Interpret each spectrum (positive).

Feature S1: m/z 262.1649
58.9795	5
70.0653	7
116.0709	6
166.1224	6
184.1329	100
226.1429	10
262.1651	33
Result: Likely formula C12H23NO5 ([M+H]+, ion C12H24NO5+). (p = 0.94). Retention time: 2.2 min.

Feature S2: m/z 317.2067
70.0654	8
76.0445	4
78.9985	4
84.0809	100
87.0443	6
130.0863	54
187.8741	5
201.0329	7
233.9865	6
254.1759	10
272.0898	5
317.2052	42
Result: Likely formula C15H28N2O5 ([M+H]+, ion C15H29N2O5+). Class: Carboxylic acids and derivatives. (p = 0.95). Retention time: 0.6 min.
Ranked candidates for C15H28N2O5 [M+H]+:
9-[[(5S)-5-amino-5-carboxypentyl]amino]-9-oxononanoic acid, NC(CCCCNC(=O)CCCCCCCC(=O)O)C(=O)O (0.30)
9-[[(1S)-5-amino-1-carboxypentyl]amino]-9-oxononanoic acid, NCCCCC(NC(=O)CCCCCCCC(=O)O)C(=O)O (in silico) (0.13)
other (0.57)

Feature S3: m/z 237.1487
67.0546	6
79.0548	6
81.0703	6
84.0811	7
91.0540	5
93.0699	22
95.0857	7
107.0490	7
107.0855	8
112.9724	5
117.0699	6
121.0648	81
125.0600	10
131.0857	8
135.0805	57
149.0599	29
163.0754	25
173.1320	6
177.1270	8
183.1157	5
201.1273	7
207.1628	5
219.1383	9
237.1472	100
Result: Ion formula C14H21O3+; adduct and structure open. (p = 1.00). Retention time: 2.3 min.

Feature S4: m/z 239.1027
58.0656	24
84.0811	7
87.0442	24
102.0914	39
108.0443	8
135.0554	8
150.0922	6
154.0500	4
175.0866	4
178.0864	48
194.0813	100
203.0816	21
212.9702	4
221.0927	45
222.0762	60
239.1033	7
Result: Ion formula C11H15N2O4+; adduct and structure open. (p = 0.99). Retention time: 0.7 min.
Ranked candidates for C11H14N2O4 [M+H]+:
Nc1ccc(O)c(C(=O)NCCCC(=O)O)c1 (in silico) (0.15)
other (0.85)

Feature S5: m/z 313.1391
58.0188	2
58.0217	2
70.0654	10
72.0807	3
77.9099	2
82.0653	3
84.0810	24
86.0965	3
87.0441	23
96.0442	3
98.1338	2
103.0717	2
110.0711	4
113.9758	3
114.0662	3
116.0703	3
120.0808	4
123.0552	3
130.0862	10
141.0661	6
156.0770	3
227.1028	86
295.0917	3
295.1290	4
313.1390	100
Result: Ion formula probably C14H21N2O6+. (p = 0.64). Retention time: 0.4 min.

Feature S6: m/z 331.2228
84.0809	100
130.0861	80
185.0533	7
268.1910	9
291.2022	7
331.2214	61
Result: Likely formula C16H30N2O5 ([M+H]+, ion C16H31N2O5+). Class: Carboxylic acids and derivatives. (p = 0.96). Retention time: 1.3 min.
Ranked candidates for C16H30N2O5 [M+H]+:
NC(CCCCNC(=O)CCCCCCCCC(=O)O)C(=O)O (in silico) (0.12)
NCCCCC(NC(=O)CCCCCCCCC(=O)O)C(=O)O (in silico) (0.07)
other (0.81)

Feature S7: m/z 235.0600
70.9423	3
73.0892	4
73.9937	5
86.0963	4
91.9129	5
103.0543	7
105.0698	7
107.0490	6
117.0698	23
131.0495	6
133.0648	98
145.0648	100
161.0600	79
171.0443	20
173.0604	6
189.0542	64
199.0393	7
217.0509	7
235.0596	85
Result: Likely formula C12H10O5 ([M+H]+, ion C12H11O5+). (p = 0.85). Retention time: 2.7 min.

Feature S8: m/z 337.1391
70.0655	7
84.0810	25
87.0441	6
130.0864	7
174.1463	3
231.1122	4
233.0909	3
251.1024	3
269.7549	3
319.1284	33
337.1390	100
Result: Formula C16H20N2O6 ([M+H]+), rings plus double bonds: 8. No structure assigned. Retention time: 0.5 min.

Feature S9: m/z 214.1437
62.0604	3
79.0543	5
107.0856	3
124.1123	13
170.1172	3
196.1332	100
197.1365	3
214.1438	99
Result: Ion formula C11H20NO3+; adduct and structure open. (p = 0.99). Retention time: 2.6 min.

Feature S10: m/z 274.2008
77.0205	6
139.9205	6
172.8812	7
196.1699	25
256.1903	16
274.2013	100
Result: Ion formula C14H28NO4+; adduct and structure open. (p = 0.92). Retention time: 1.0 min.

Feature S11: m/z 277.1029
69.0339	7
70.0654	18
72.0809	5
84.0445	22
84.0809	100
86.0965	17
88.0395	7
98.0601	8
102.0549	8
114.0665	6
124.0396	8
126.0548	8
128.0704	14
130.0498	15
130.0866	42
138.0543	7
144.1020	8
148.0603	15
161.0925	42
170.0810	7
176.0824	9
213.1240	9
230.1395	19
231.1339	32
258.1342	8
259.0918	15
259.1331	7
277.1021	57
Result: Likely formula C10H16N2O7 ([M+H]+, ion C10H17N2O7+). Class: Carboxylic acids and derivatives. (p = 0.94). Retention time: 0.3 min.
Ranked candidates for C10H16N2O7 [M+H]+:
.gamma.-Glutamyl-L-glutamic Acid, NC(CCC(=O)NC(CCC(=O)O)C(=O)O)C(=O)O (0.11)
Glu-glu, NC(CCC(=O)O)C(=O)NC(CCC(=O)O)C(=O)O (0.06)
other (0.83)

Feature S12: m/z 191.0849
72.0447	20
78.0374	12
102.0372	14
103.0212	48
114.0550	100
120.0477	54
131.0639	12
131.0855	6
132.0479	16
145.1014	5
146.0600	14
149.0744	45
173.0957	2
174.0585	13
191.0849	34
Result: Likely formula C7H14N2O2S ([M+H]+, ion C7H15N2O2S+). (p = 0.89). Retention time: 2.5 min.
Ranked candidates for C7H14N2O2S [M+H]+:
S-[2-(3-aminopropanoylamino)ethyl] ethanethioate, CC(=O)SCCNC(=O)CCN (0.38)
CC(=O)NCCC(=O)SCCN (in silico) (0.04)
other (0.58)

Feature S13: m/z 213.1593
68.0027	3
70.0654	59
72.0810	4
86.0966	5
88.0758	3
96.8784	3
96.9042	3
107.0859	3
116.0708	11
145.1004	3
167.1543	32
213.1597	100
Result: Ion formula C11H21N2O2+; adduct and structure open. (p = 1.00). Retention time: 2.4 min.

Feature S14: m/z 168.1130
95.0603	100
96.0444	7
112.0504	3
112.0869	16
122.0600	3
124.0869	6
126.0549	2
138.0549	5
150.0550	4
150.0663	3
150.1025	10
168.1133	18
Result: Level 2: C8H13N3O | [M+H]+ | CCC(=O)NCCc1c[nH]cn1. Retention time: 0.4 min.

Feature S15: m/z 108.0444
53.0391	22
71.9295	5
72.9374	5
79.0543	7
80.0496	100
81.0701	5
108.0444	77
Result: Ion formula C6H6NO+; adduct and structure open. (p = 1.00). Retention time: 0.6 min.

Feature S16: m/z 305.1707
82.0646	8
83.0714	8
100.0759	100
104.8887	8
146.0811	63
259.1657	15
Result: Likely formula C13H24N2O6 ([M+H]+, ion C13H25N2O6+). Class: Carboxylic acids and derivatives. (p = 0.96). Retention time: 1.0 min.
Ranked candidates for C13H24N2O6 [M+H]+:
CCC(C)C(NC(=O)C(NC(C)C(=O)O)C(C)O)C(=O)O (in silico) (0.05)
CCC(C)C(NC(=O)C(C)NC(C(=O)O)C(C)O)C(=O)O (in silico) (0.05)
other (0.90)

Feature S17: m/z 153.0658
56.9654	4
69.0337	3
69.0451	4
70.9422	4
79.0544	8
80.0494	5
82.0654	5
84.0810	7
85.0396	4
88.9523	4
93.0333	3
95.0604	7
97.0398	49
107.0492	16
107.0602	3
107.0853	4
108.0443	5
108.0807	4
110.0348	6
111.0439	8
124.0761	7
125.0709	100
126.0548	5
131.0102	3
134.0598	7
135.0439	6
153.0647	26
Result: Ion formula C7H9N2O2+; adduct and structure open. (p = 1.00). Retention time: 0.5 min.
Ranked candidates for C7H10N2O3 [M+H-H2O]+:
4-(2-oxo-1H-imidazol-3-yl)butanoic acid, O=C(O)CCCn1cc[nH]c1=O (0.17)
other (0.83)

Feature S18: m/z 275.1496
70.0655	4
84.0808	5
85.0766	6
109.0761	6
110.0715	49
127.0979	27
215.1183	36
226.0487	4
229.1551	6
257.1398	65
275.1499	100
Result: Ion formula C14H19N4O2+; adduct and structure open. (p = 0.97). Retention time: 0.6 min.

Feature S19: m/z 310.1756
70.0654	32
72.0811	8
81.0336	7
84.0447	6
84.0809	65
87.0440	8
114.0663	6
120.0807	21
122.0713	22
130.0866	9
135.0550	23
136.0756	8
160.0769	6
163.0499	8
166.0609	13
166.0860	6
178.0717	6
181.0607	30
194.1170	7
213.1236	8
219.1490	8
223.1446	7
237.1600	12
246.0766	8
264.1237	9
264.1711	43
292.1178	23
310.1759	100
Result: Ion formula C15H24N3O4+; adduct and structure open. (p = 0.99). Retention time: 0.5 min.
Ranked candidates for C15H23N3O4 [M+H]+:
Pro-Pro-Pro, O=C(O)C1CCCN1C(=O)C1CCCN1C(=O)C1CCCN1 (0.31)
tyrosyllysine, NCCCCC(NC(=O)C(N)Cc1ccc(O)cc1)C(=O)O (0.04)
H-Lys-Tyr-OH, NCCCCC(N)C(=O)NC(Cc1ccc(O)cc1)C(=O)O (0.03)
other (0.62)

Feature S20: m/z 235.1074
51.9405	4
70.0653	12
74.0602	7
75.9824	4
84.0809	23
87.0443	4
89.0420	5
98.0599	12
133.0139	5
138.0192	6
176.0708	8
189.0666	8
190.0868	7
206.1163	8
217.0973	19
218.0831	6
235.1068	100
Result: Ion formula C12H15N2O3+; adduct and structure open. (p = 0.98). Retention time: 0.5 min.

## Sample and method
Source: Mus musculus
Mass spectrometer: Q Exactive
Treatment: vehicle (borate-buffered saline)
Setting: normal light:dark cycle
Method: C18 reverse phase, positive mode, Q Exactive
Strain: C57BL/6N
Latitude and longitude as deposited: 40.10 N, 107.25 W
Material: feces
Social defeat: SD
Time: day 48
Project: ONR Primary - Stool
MassIVE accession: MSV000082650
